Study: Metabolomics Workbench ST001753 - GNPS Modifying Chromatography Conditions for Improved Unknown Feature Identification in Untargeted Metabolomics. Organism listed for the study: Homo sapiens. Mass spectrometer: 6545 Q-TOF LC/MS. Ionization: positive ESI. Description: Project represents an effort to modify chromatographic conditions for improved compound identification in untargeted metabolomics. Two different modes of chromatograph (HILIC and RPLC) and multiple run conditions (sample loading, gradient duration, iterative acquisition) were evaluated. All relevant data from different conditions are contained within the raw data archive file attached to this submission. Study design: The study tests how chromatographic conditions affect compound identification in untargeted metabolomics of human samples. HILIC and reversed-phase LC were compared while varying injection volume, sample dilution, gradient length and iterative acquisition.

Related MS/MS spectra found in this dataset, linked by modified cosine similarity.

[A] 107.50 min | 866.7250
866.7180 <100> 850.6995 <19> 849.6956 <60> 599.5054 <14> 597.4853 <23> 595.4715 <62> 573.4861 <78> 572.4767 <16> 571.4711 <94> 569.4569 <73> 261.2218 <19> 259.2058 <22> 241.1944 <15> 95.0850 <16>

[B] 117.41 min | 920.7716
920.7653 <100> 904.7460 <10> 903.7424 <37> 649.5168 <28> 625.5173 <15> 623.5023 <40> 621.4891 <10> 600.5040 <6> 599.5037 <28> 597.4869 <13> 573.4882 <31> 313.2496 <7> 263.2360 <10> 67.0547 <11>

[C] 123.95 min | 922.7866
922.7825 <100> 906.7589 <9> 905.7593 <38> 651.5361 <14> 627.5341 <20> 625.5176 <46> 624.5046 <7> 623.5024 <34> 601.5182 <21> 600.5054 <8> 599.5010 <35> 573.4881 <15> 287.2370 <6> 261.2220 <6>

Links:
C vs B: delta m/z 2.0150, +H2
B vs A: delta m/z 54.0466, +C4H6

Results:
B: Lipid: TG 56:8 (C59H98O6, [M+NH4]+).
C: The ion is C59H104NO6+.
A: [M+NH4]+ of TG 52:7, C55H92O6 (rule-based lipid annotation).
